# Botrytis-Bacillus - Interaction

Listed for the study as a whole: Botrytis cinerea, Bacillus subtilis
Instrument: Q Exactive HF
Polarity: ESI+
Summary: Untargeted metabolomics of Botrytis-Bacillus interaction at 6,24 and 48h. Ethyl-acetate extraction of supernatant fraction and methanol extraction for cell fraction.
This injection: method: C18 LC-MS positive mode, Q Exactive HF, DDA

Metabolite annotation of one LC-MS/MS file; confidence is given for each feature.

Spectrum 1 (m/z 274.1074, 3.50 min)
103.0548 23 C8H7+
107.0494 16 C7H7O+
126.0551 17 C6H8NO2+
131.0496 27 C9H7O+
170.0964 100 C12H12N+
182.0964 26 C13H12N+
216.1020 95 C13H14NO2+
228.1016 66 C14H14NO2+
256.0969 18 C15H14NO3+
274.1071 23 C15H16NO4+ precursor
Annotation?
Likely formula C15H15NO4 ([M+H]+, ion C15H16NO4+). Confidence 0.97.
Chance of each structure for C15H15NO4 [M+H]+: O=C(CO)c1cccn1C(Cc1ccccc1)C(=O)O (in silico): 13%; something else: 87%

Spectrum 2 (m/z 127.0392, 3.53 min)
53.0393 10 C4H5+
81.0340 48 C5H5O+
109.0287 100 C6H5O2+
127.0392 21 C6H7O3+ precursor
Annotation?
Ion formula C6H7O3+; adduct and structure open. Confidence 1.00.

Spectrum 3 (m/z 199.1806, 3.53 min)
72.0448 5 C3H6NO+
74.0970 100 C4H12N+
83.0859 7 C6H11+
100.0761 27 C5H10NO+
143.0845 4
199.1807 24 C11H23N2O+ precursor
Which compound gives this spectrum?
Likely formula C11H22N2O ([M+H]+, ion C11H23N2O+). Confidence 0.96.
Chance of each structure for C11H22N2O [M+H]+: 3-cyclohexyl-1,1-diethylurea, CCN(CC)C(=O)NC1CCCCC1: 20%; something else: 80%

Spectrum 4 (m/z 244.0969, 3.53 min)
69.0340 18 C4H5O+
91.0546 13 C7H7+
103.0546 19 C8H7+
131.0495 22 C9H7O+
146.0599 12 C9H8NO+
170.0959 29 C12H12N+
198.0910 30 C13H12NO+
216.1019 100 C13H14NO2+
226.0856 11
244.0975 52 C14H14NO3+ precursor
Which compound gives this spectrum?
Ion formula C14H14NO3+; adduct and structure open. Confidence 1.00.

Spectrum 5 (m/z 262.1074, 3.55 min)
91.0545 15 C7H7+
120.0811 96 C8H10N+
146.0596 11 C9H8NO+
170.0958 16
216.1017 100 C13H14NO2+
220.0959 16
223.9993 12
244.1025 12
244.1326 46
262.1067 56 C14H16NO4+ precursor
Identity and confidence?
Ion formula C14H16NO4+; adduct and structure open. Confidence 1.00.

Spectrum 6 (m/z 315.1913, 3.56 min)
69.0705 8 C5H9+
86.0969 100 C5H12N+
132.1018 28 C6H14NO2+
156.1020 20 C8H14NO2+
Identity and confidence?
Likely formula C15H26N2O5 ([M+H]+, ion C15H27N2O5+). Confidence 0.98.

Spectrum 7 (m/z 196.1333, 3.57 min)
71.0861 17 C5H11+
73.0288 7 C3H5O2+
80.0500 6 C5H6N+
108.0447 95 C6H6NO+
112.0760 8 C6H10NO+
126.0550 79 C6H8NO2+
150.0914 8 C9H12NO+
150.1277 9 C10H16N+
178.1229 8 C11H16NO+
196.1332 100 C11H18NO2+ precursor
Which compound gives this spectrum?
Ion formula C11H18NO2+; adduct and structure open. Confidence 1.00.

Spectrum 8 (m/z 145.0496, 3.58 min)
71.0498 41 C4H7O+
81.0338 12 C5H5O+
99.0444 100 C5H7O2+
100.1124 9
115.0545 6
117.0699 11
121.9664 24
122.0192 10
127.0388 19 C6H7O3+
145.0490 10 C6H9O4+ precursor
Identity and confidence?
Ion formula C6H9O4+; adduct and structure open. Possibly formed in the source. Confidence 1.00.

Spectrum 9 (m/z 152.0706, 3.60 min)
92.0501 6 C6H6N+
94.0655 6 C6H8N+
96.0810 5 C6H10N+
109.0527 8
110.0602 5 C6H8NO+
120.0446 35 C7H6NO+
124.0758 100 C7H10NO+
138.0550 27 C7H8NO2+
152.0704 34 C8H10NO2+ precursor
What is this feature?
Ion formula C8H10NO2+; adduct and structure open. Confidence 1.00.

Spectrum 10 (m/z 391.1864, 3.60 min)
86.0968 8 C5H12N+
114.0550 11 C5H8NO2+
119.0493 9 C8H7O+
214.0868 13 C13H12NO2+
219.8965 12
232.0968 100 C13H14NO3+
260.0917 42 C14H14NO4+
Which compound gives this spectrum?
Likely formula C20H26N2O6 ([M+H]+, ion C20H27N2O6+). Confidence 0.94.

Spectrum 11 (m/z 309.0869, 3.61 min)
206.0831 8
263.0814 100 C16H11N2O2+
281.0919 39 C16H13N2O3+
309.0867 52 C17H13N2O4+ precursor
Identity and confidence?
Ion formula C17H13N2O4+; adduct and structure open. Confidence 1.00.

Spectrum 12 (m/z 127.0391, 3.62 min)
53.0393 9 C4H5+
67.0548 10
81.0340 48 C5H5O+
95.0496 5
109.0287 100 C6H5O2+
127.0391 21 C6H7O3+ precursor
Which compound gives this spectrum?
Ion formula C6H7O3+; adduct and structure open. Confidence 1.00.

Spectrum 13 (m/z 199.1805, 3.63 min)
72.0449 5 C3H6NO+
74.0970 100 C4H12N+
83.0858 8 C6H11+
100.0760 30 C5H10NO+
199.1802 26 C11H23N2O+ precursor
Best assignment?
Likely formula C11H22N2O ([M+H]+, ion C11H23N2O+). Likely class: Organic carbonic acids and derivatives. Confidence 0.96.
Chance of each structure for C11H22N2O [M+H]+: 3-cyclohexyl-1,1-diethylurea, CCN(CC)C(=O)NC1CCCCC1: 20%; something else: 80%

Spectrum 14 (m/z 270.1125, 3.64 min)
86.0972 8
182.0966 9 C13H12N+
193.0888 11 C14H11N+•
196.1119 7 C14H14N+
209.0840 7 C14H11NO+•
222.0912 9 C15H12NO+
224.1072 8 C15H14NO+
240.1026 11 C15H14NO2+
252.0998 10
270.1124 100 C16H16NO3+ precursor
Annotation?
Ion formula C16H16NO3+; adduct and structure open. Confidence 0.98.

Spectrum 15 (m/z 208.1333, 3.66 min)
67.0549 24 C5H7+
82.0657 100 C5H8N+
95.0496 42 C6H7O+
108.0446 13 C6H6NO+
127.0754 41 C7H11O2+
134.0965 45 C9H12N+
148.1121 70 C10H14N+
152.0707 89 C8H10NO2+
162.0915 49 C10H12NO+
208.1332 98 C12H18NO2+ precursor
What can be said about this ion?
Ion formula C12H18NO2+; adduct and structure open. Confidence 0.99.

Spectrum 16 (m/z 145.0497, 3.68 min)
53.0393 8 C4H5+
57.0343 7 C3H5O+
71.0498 39 C4H7O+
81.0341 8 C5H5O+
99.0444 100 C5H7O2+
100.1123 11
121.9665 23
122.0192 7
127.0395 17 C6H7O3+
145.0499 12 C6H9O4+ precursor
Which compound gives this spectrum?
Ion formula C6H9O4+; adduct and structure open. Possibly formed in the source. Confidence 1.00.

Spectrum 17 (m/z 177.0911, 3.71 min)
55.0549 12 C4H7+
69.0342 12 C4H5O+
81.0341 23 C5H5O+
83.0496 49 C5H7O+
91.0546 16 C7H7+
93.0702 16 C7H9+
107.0495 56 C7H7O+
131.0855 19 C10H11+
148.0882 19 C10H12O+•
149.0961 100 C10H13O+
Which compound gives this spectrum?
Ion formula C11H13O2+; adduct and structure open. Confidence 0.99.

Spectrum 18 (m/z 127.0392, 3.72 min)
53.0393 10 C4H5+
81.0340 52 C5H5O+
109.0287 100 C6H5O2+
127.0390 22 C6H7O3+ precursor
Which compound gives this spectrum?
Ion formula C6H7O3+; adduct and structure open. Possibly formed in the source. Confidence 1.00.

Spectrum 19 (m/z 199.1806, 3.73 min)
72.0450 6 C3H6NO+
74.0970 100 C4H12N+
83.0859 6 C6H11+
100.0761 27 C5H10NO+
199.1804 26 C11H23N2O+ precursor
Annotation?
Likely formula C11H22N2O ([M+H]+, ion C11H23N2O+). Likely class: Organic carbonic acids and derivatives. Confidence 0.96.
Chance of each structure for C11H22N2O [M+H]+: 3-cyclohexyl-1,1-diethylurea, CCN(CC)C(=O)NC1CCCCC1: 20%; something else: 80%

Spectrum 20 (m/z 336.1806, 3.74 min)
97.1013 6 C7H13+
120.0810 100 C8H10N+
125.0962 5 C8H13O+
166.0862 18 C9H12NO2+
272.1642 19 C17H22NO2+
What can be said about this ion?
Likely formula C18H25NO5 ([M+H]+, ion C18H26NO5+). Confidence 0.99.
Chance of each structure for C18H25NO5 [M+H]+: 9-[[(1S)-1-carboxy-2-phenylethyl]amino]-9-oxononanoic acid, O=C(O)CCCCCCCC(=O)NC(Cc1ccccc1)C(=O)O (in silico): 21%; something else: 79%
